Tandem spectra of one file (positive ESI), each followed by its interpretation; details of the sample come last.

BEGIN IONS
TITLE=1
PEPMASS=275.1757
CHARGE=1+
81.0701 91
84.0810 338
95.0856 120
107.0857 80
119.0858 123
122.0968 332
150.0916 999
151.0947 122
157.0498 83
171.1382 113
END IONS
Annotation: Composition C16H23N2O2+; not identified further. Observed at 234 s.
Peak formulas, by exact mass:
- 81.0701 C6H9+
- 84.0810 C5H10N+
- 95.0856 C7H11+
- 107.0857 C8H11+
- 119.0858 C9H11+
- 122.0968 C8H12N+
- 150.0916 C9H12NO+
- 171.1382 C10H19O2+

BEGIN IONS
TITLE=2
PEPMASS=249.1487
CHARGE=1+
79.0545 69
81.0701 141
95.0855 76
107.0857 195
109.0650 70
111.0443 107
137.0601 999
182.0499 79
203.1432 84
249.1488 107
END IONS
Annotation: Composition C15H21O3+; not identified further. Observed at 231 s.
Peak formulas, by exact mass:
- 79.0545 C6H7+
- 81.0701 C6H9+
- 95.0855 C7H11+
- 107.0857 C8H11+
- 109.0650 C7H9O+
- 111.0443 C6H7O2+
- 137.0601 C8H9O2+
- 203.1432 C14H19O+
- 249.1488 C15H21O3+ precursor

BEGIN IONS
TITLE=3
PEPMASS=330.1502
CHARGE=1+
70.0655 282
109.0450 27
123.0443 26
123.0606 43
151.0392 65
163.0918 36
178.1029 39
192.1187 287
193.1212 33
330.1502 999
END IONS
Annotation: C19H20FNO3, seen as [M+H]+. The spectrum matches Paroxetine, Fc1ccc(C2CCNCC2COc2ccc3c(c2)OCO3)cc1 (MSI level 2). No standard was run, so an isomer is possible. Observed at 224 s.
Peak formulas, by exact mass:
- 70.0655 C4H8N+
- 109.0450 C7H6F+ fluorobenzyl
- 123.0443 C7H7O2+ (piece *c1ccc2c(c1)OCO2)
- 123.0606 C8H8F+
- 151.0392 C8H7O3+ (piece *COc1ccc2c(c1)OCO2)
- 163.0918 C11H12F+
- 178.1029 C11H13FN+ (piece *C1CNCCC1c1ccc(F)cc1)
- 192.1187 C12H15FN+ (piece *CC1CNCCC1c1ccc(F)cc1)
- 330.1502 C19H21FNO3+ precursor

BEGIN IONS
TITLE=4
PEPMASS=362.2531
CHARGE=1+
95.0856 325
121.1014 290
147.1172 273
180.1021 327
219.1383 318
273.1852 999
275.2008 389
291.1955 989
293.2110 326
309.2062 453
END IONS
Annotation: Composition C18H36NO6+; not identified further. Observed at 222 s.
Peak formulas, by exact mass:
- 95.0856 C7H11+
- 121.1014 C9H13+
- 147.1172 C11H15+
- 180.1021 C10H14NO2+
- 273.1852 C18H25O2+
- 291.1955 C18H27O3+
- 309.2062 C18H29O4+

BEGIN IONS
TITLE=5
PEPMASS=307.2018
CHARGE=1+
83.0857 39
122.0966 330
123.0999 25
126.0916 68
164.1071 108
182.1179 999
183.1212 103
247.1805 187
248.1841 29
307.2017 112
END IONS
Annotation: Tentative composition C17H27N2O3+. Observed at 221 s.
Peak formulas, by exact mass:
- 122.0966 C8H12N+
- 126.0916 C7H12NO+
- 164.1071 C10H14NO+
- 182.1179 C10H16NO2+
- 247.1805 C15H23N2O+
- 307.2017 C17H27N2O3+ precursor

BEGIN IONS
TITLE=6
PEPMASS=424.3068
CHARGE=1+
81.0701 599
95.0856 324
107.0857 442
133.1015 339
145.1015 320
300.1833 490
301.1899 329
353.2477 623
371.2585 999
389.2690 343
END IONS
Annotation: Composition C24H42NO5+; not identified further. Observed at 223 s.
Peak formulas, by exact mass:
- 81.0701 C6H9+
- 95.0856 C7H11+
- 107.0857 C8H11+
- 133.1015 C10H13+
- 145.1015 C11H13+
- 353.2477 C24H33O2+
- 371.2585 C24H35O3+
- 389.2690 C24H37O4+

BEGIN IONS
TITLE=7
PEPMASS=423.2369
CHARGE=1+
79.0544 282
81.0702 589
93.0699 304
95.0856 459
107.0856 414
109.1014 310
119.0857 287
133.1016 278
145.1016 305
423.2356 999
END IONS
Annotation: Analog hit: Grayanotoxin I | CC(=O)OC1C2CCC3C(C)(O)C4CC(O)C(C)(C)C4(O)C(O)CC13CC2(C)O | [M+Na]+ | delta -12.0000 | -C. (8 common, 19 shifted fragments) Likely C21H36O7, observed as [M+Na]+. The formula is firmer than the structure. Observed at 235 s.
Peak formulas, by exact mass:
- 79.0544 C6H7+
- 81.0702 C6H9+
- 93.0699 C7H9+
- 95.0856 C7H11+
- 107.0856 C8H11+
- 109.1014 C8H13+
- 119.0857 C9H11+
- 133.1016 C10H13+
- 145.1016 C11H13+
- 423.2356 C21H36NaO7+ precursor

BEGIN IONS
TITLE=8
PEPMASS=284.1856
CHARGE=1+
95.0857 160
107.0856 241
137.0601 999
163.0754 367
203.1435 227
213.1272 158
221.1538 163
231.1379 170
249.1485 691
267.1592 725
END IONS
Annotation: C15H26NO4+; most likely C15H22O4 as [M+NH4]+. No structure assigned. Observed at 231 s.
Peak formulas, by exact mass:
- 95.0857 C7H11+
- 107.0856 C8H11+
- 137.0601 C8H9O2+
- 203.1435 C14H19O+
- 213.1272 C15H17O+
- 221.1538 C14H21O2+
- 231.1379 C15H19O2+
- 249.1485 C15H21O3+
- 267.1592 C15H23O4+

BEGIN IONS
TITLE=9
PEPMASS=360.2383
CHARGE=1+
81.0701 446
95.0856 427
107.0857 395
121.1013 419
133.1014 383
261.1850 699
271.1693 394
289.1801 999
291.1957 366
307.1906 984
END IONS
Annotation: C18H34NO6+; most likely C18H30O6 as [M+NH4]+. No structure assigned. Observed at 210 s.
Peak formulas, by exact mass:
- 81.0701 C6H9+
- 95.0856 C7H11+
- 107.0857 C8H11+
- 121.1013 C9H13+
- 133.1014 C10H13+
- 261.1850 C17H25O2+
- 271.1693 C18H23O2+
- 289.1801 C18H25O3+
- 307.1906 C18H27O4+

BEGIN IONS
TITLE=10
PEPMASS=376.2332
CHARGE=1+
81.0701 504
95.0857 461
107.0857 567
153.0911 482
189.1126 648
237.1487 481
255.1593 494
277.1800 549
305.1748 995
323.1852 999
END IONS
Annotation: Composition C18H34NO7+; not identified further. Observed at 219 s.
Peak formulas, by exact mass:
- 81.0701 C6H9+
- 95.0857 C7H11+
- 107.0857 C8H11+
- 153.0911 C9H13O2+
- 189.1126 C9H17O4+
- 255.1593 C14H23O4+
- 277.1800 C17H25O3+
- 305.1748 C18H25O4+
- 323.1852 C18H27O5+

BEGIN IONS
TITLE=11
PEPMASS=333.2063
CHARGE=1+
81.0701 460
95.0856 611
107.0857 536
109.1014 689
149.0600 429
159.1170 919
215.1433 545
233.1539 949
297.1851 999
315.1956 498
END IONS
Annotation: Composition C20H29O4+; not identified further. Observed at 217 s.
Peak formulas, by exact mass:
- 81.0701 C6H9+
- 95.0856 C7H11+
- 107.0857 C8H11+
- 109.1014 C8H13+
- 149.0600 C9H9O2+
- 159.1170 C12H15+
- 215.1433 C15H19O+
- 233.1539 C15H21O2+
- 297.1851 C20H25O2+
- 315.1956 C20H27O3+

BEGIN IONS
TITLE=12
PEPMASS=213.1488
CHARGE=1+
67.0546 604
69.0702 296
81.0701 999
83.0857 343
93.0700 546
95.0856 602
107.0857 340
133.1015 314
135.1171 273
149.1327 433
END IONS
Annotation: Composition C12H21O3+; not identified further. Observed at 232 s.
Peak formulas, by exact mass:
- 67.0546 C5H7+
- 69.0702 C5H9+
- 81.0701 C6H9+
- 83.0857 C6H11+
- 93.0700 C7H9+
- 95.0856 C7H11+
- 107.0857 C8H11+
- 133.1015 C10H13+
- 135.1171 C10H15+
- 149.1327 C11H17+

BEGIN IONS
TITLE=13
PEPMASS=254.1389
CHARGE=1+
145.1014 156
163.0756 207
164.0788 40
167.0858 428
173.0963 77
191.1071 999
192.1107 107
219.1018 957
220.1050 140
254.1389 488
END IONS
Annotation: Ibuprofen carboxy acid, CC(Cc1ccc(C(C)C(=O)O)cc1)C(=O)O; C13H16O4, [M+NH4]+. No standard was run. Likely class: Phenylpropanoic acids. Observed at 211 s.
Ranked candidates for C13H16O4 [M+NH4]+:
- Ibuprofen carboxy acid, CC(Cc1ccc(C(C)C(=O)O)cc1)C(=O)O: 0.91
- not listed: 0.09
Peak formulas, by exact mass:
- 145.1014 C11H13+
- 163.0756 C10H11O2+
- 173.0963 C12H13O+
- 191.1071 C12H15O2+
- 219.1018 C13H15O3+
- 254.1389 C13H20NO4+ precursor

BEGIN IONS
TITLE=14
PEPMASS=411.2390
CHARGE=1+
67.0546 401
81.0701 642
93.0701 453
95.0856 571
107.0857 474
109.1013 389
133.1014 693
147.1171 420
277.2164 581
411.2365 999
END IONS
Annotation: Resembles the [M+H]+ spectrum of 5-[5-(acetyloxymethyl)-1,2,4a-trimethyl-7-oxo-3,4,8,8a-tetrahydro-2H-naphthalen-1-yl]-3-methylpentanoic acid (CC(=O)OCC1=CC(=O)CC2C1(C)CCC(C)C2(C)CCC(C)CC(=O)O, m/z 379.2479); the precursor differs by +O2. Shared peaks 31, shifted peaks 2. That gives C22H34O7 ([M+H]+). The formula is firmer than the structure. Observed at 219 s.
Peak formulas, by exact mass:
- 67.0546 C5H7+
- 81.0701 C6H9+
- 93.0701 C7H9+
- 95.0856 C7H11+
- 107.0857 C8H11+
- 109.1013 C8H13+
- 133.1014 C10H13+
- 147.1171 C11H15+
- 411.2365 C22H35O7+ precursor

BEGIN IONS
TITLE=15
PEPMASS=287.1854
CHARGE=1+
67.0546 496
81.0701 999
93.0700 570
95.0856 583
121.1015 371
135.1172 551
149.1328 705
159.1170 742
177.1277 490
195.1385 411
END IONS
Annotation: Composition C15H27O5+; not identified further. Observed at 228 s.
Peak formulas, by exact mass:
- 67.0546 C5H7+
- 81.0701 C6H9+
- 93.0700 C7H9+
- 95.0856 C7H11+
- 121.1015 C9H13+
- 135.1172 C10H15+
- 149.1328 C11H17+
- 159.1170 C12H15+
- 177.1277 C12H17O+
- 195.1385 C12H19O2+

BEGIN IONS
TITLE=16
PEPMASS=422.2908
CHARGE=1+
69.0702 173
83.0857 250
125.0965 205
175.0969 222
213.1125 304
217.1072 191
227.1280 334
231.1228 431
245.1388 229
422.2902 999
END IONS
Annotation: Composition C24H40NO5+; not identified further. Observed at 217 s.
Peak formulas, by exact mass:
- 69.0702 C5H9+
- 83.0857 C6H11+
- 125.0965 C8H13O+
- 175.0969 C8H15O4+
- 213.1125 C11H17O4+
- 217.1072 C10H17O5+
- 227.1280 C12H19O4+
- 231.1228 C11H19O5+
- 245.1388 C12H21O5+
- 422.2902 C24H40NO5+ precursor

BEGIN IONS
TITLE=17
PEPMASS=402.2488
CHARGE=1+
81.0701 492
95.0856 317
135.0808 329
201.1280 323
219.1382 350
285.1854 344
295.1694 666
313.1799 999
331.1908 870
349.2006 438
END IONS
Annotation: C20H36NO7+; most likely C20H32O7 as [M+NH4]+. No structure assigned. Observed at 225 s.
Peak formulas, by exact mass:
- 81.0701 C6H9+
- 95.0856 C7H11+
- 135.0808 C9H11O+
- 201.1280 C14H17O+
- 219.1382 C14H19O2+
- 285.1854 C19H25O2+
- 313.1799 C20H25O3+
- 331.1908 C20H27O4+
- 349.2006 C20H29O5+

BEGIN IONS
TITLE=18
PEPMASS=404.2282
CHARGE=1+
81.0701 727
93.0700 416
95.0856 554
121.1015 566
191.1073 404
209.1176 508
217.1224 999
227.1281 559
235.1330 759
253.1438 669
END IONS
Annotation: Composition C19H34NO8+; not identified further. Observed at 217 s.
Peak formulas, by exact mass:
- 81.0701 C6H9+
- 93.0700 C7H9+
- 95.0856 C7H11+
- 121.1015 C9H13+
- 191.1073 C12H15O2+
- 209.1176 C12H17O3+
- 217.1224 C14H17O2+
- 227.1281 C12H19O4+
- 253.1438 C14H21O4+

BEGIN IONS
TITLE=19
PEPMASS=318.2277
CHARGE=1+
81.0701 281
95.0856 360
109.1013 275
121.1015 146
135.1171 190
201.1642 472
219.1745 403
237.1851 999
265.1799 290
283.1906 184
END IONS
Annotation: C16H32NO5+; most likely C16H28O5 as [M+NH4]+. No structure assigned. Observed at 243 s.
Peak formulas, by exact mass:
- 81.0701 C6H9+
- 95.0856 C7H11+
- 109.1013 C8H13+
- 121.1015 C9H13+
- 135.1171 C10H15+
- 201.1642 C15H21+
- 219.1745 C15H23O+
- 237.1851 C15H25O2+
- 265.1799 C16H25O3+
- 283.1906 C16H27O4+

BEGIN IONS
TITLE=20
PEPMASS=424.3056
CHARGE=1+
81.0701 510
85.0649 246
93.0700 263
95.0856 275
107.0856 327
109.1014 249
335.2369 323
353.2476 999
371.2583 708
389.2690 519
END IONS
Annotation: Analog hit: 12-Ketolithocholic acid | CC(CCC(=O)O)C1CCC2C3CCC4CC(O)CCC4(C)C3CC(=O)C12C | [M+NH4]+ | delta +15.9949 | +O. (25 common, 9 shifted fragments) Ion C24H42NO5+, neutral C24H38O5. The link is tentative. Observed at 243 s.
Peak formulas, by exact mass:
- 81.0701 C6H9+
- 85.0649 C5H9O+
- 93.0700 C7H9+
- 95.0856 C7H11+
- 107.0856 C8H11+
- 109.1014 C8H13+
- 353.2476 C24H33O2+
- 371.2583 C24H35O3+
- 389.2690 C24H37O4+

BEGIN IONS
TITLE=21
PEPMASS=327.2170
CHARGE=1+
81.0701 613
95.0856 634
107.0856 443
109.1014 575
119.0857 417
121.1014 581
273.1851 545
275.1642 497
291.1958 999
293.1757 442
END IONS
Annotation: Composition C18H31O5+; not identified further. Observed at 229 s.
Peak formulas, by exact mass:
- 81.0701 C6H9+
- 95.0856 C7H11+
- 107.0856 C8H11+
- 109.1014 C8H13+
- 119.0857 C9H11+
- 121.1014 C9H13+
- 273.1851 C18H25O2+
- 275.1642 C17H23O3+
- 291.1958 C18H27O3+
- 293.1757 C17H25O4+

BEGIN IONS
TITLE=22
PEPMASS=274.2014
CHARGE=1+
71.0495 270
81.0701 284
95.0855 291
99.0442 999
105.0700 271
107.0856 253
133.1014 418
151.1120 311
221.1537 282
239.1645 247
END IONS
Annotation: C14H28NO4+; most likely C14H24O4 as [M+NH4]+. No structure assigned. Observed at 222 s.
Peak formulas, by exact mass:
- 71.0495 C4H7O+
- 81.0701 C6H9+
- 95.0855 C7H11+
- 99.0442 C5H7O2+
- 105.0700 C8H9+
- 107.0856 C8H11+
- 133.1014 C10H13+
- 221.1537 C14H21O2+
- 239.1645 C14H23O3+

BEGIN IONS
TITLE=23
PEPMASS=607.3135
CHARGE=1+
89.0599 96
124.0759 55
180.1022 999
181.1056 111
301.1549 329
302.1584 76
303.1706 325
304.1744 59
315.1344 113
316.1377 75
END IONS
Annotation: Composition C33H43N4O7+; not identified further. Observed at 211 s.
Peak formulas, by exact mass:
- 124.0759 C7H10NO+
- 180.1022 C10H14NO2+
- 301.1549 C17H21N2O3+
- 303.1706 C17H23N2O3+
- 315.1344 C17H19N2O4+

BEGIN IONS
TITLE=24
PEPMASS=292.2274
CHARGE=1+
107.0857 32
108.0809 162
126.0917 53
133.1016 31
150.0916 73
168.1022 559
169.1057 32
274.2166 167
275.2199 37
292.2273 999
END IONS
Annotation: Composition C18H30NO2+; not identified further. Observed at 214 s.
Peak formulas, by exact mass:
- 107.0857 C8H11+
- 108.0809 C7H10N+
- 126.0917 C7H12NO+
- 133.1016 C10H13+
- 150.0916 C9H12NO+
- 168.1022 C9H14NO2+
- 274.2166 C18H28NO+
- 292.2273 C18H30NO2+ precursor

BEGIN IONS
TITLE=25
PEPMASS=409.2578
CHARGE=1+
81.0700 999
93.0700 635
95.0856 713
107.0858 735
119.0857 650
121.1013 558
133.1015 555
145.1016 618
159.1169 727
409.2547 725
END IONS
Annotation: Tentative composition C23H37O6+. Observed at 237 s.
Peak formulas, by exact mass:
- 81.0700 C6H9+
- 93.0700 C7H9+
- 95.0856 C7H11+
- 107.0858 C8H11+
- 119.0857 C9H11+
- 121.1013 C9H13+
- 133.1015 C10H13+
- 145.1016 C11H13+
- 159.1169 C12H15+
- 409.2547 C23H37O6+ precursor

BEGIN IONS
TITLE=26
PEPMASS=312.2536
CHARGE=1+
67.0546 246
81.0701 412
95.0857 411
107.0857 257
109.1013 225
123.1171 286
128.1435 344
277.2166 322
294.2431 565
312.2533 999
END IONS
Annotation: Composition C18H34NO3+; not identified further. Observed at 237 s.
Peak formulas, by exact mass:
- 67.0546 C5H7+
- 81.0701 C6H9+
- 95.0857 C7H11+
- 107.0857 C8H11+
- 109.1013 C8H13+
- 123.1171 C9H15+
- 128.1435 C8H18N+
- 277.2166 C18H29O2+
- 294.2431 C18H32NO2+
- 312.2533 C18H34NO3+ precursor

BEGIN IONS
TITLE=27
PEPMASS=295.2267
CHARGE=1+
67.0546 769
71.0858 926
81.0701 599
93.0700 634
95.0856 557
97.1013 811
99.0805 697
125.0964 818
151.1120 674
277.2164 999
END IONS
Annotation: Composition C18H31O3+; not identified further. Observed at 226 s.
Peak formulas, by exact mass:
- 67.0546 C5H7+
- 71.0858 C5H11+
- 81.0701 C6H9+
- 93.0700 C7H9+
- 95.0856 C7H11+
- 97.1013 C7H13+
- 99.0805 C6H11O+
- 125.0964 C8H13O+
- 151.1120 C10H15O+
- 277.2164 C18H29O2+

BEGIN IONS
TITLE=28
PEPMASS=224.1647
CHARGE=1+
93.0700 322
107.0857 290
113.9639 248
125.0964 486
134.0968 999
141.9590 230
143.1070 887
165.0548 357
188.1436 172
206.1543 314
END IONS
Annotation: Composition C13H22NO2+; not identified further. Observed at 233 s.
Peak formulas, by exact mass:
- 93.0700 C7H9+
- 107.0857 C8H11+
- 125.0964 C8H13O+
- 134.0968 C9H12N+
- 143.1070 C8H15O2+
- 188.1436 C13H18N+
- 206.1543 C13H20NO+

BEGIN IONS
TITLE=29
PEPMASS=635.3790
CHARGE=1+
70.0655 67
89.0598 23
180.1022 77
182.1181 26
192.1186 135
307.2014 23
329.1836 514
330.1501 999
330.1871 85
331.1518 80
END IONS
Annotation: Not annotated. Observed at 221 s.

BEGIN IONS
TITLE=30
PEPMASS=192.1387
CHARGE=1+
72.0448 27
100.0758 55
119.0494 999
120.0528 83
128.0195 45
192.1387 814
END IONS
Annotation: Composition C12H18NO+; not identified further. Likely class: Benzene and substituted derivatives. Observed at 241 s.
Peak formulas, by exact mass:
- 100.0758 C5H10NO+
- 119.0494 C8H7O+
- 192.1387 C12H18NO+ precursor

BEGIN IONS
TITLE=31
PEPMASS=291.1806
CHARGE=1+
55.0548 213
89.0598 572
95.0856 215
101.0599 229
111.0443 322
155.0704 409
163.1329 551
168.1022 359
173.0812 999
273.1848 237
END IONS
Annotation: C14H27O6+; most likely C14H26O6 as [M+H]+. No structure assigned. Observed at 236 s.
Ranked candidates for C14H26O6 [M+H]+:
- 6-[2-(2-butoxyethoxy)ethoxy]-6-oxohexanoic acid, CCCCOCCOCCOC(=O)CCCCC(=O)O: 0.46
- not listed: 0.54
Peak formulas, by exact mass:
- 55.0548 C4H7+
- 89.0598 C4H9O2+
- 95.0856 C7H11+
- 101.0599 C5H9O2+
- 111.0443 C6H7O2+
- 155.0704 C8H11O3+
- 163.1329 C8H19O3+
- 173.0812 C8H13O4+

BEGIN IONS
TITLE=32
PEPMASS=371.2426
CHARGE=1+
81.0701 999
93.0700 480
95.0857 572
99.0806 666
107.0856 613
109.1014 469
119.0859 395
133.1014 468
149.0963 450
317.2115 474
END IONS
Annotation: C20H35O6+; most likely C20H34O6 as [M+H]+. No structure assigned. Observed at 229 s.
Peak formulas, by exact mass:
- 81.0701 C6H9+
- 93.0700 C7H9+
- 95.0857 C7H11+
- 99.0806 C6H11O+
- 107.0856 C8H11+
- 109.1014 C8H13+
- 119.0859 C9H11+
- 133.1014 C10H13+
- 149.0963 C10H13O+
- 317.2115 C20H29O3+

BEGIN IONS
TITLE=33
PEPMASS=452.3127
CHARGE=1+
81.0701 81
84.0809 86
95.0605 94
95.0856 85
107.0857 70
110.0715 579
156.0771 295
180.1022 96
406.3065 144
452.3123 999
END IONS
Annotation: C24H42N3O5+; most likely C24H41N3O5 as [M+H]+. No structure assigned. Observed at 218 s.
Ranked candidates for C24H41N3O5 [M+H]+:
- O=C(CCCCCCCC1OC1CCCCCCCCO)NC(Cc1cnc[nH]1)C(=O)O (in silico): 0.08
- O=C(O)CCCCCCCCCCCCCCCCC(=O)NC(Cc1cnc[nH]1)C(=O)O (in silico): 0.08
- not listed: 0.84
Peak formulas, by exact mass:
- 81.0701 C6H9+
- 84.0809 C5H10N+
- 95.0605 C5H7N2+
- 95.0856 C7H11+
- 107.0857 C8H11+
- 110.0715 C5H8N3+
- 156.0771 C6H10N3O2+
- 180.1022 C10H14NO2+
- 406.3065 C23H40N3O3+
- 452.3123 C24H42N3O5+ precursor

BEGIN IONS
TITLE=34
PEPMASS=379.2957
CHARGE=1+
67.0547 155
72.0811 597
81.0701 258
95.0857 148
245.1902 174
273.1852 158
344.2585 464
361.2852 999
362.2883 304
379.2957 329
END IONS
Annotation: C22H39N2O3+; most likely C22H38N2O3 as [M+H]+. No structure assigned. Observed at 239 s.
Peak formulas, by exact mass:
- 67.0547 C5H7+
- 72.0811 C4H10N+
- 81.0701 C6H9+
- 95.0857 C7H11+
- 245.1902 C17H25O+
- 344.2585 C22H34NO2+
- 361.2852 C22H37N2O2+
- 379.2957 C22H39N2O3+ precursor

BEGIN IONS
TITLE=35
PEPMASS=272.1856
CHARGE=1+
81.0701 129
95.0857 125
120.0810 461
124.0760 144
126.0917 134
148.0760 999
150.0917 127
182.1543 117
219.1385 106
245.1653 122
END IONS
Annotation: Composition C14H26NO4+; not identified further. Observed at 215 s.
Peak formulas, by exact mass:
- 81.0701 C6H9+
- 95.0857 C7H11+
- 182.1543 C11H20NO+
- 219.1385 C14H19O2+

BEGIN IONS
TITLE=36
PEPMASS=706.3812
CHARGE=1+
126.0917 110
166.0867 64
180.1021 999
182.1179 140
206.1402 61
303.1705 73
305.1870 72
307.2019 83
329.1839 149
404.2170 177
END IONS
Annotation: Unknown. Observed at 219 s.

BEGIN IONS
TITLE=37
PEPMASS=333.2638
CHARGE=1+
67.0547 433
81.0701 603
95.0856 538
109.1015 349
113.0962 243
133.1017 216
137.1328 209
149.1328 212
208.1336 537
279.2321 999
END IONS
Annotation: C18H37O5+; most likely C18H36O5 as [M+H]+. No structure assigned. Likely class: Fatty Acyls. Observed at 241 s.
Ranked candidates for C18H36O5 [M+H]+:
- CCCCCC(O)C(O)CC(O)CCCCCCCCC(=O)O (in silico): 0.05
- 9,10,13-trihydroxystearic acid, CCCCCC(O)CCC(O)C(O)CCCCCCCC(=O)O: 0.04
- 9,12,13-trihydroxyoctadecanoic acid, CCCCCC(O)C(O)CCC(O)CCCCCCCC(=O)O (in silico): 0.03
- not listed: 0.88
Peak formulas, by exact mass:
- 67.0547 C5H7+
- 81.0701 C6H9+
- 95.0856 C7H11+
- 109.1015 C8H13+
- 113.0962 C7H13O+
- 133.1017 C10H13+
- 137.1328 C10H17+
- 149.1328 C11H17+
- 279.2321 C18H31O2+

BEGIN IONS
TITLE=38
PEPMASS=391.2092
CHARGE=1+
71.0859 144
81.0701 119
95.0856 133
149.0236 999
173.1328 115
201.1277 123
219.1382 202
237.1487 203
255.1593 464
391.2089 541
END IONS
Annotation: C20H32NaO6+; most likely C20H32O6 as [M+Na]+. No structure assigned. Observed at 218 s.
Peak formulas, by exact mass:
- 71.0859 C5H11+
- 81.0701 C6H9+
- 95.0856 C7H11+
- 149.0236 C8H5O3+
- 173.1328 C13H17+
- 201.1277 C14H17O+
- 219.1382 C14H19O2+
- 237.1487 C14H21O3+
- 255.1593 C14H23O4+
- 391.2089 C20H32NaO6+ precursor

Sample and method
Sample origin: Homo sapiens
Acquired on: Q Exactive
Study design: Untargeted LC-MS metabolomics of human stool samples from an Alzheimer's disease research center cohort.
Sample: material: stool
Project: U19 Stanford ADRC Samples
Keywords: metabolomics, stool samples
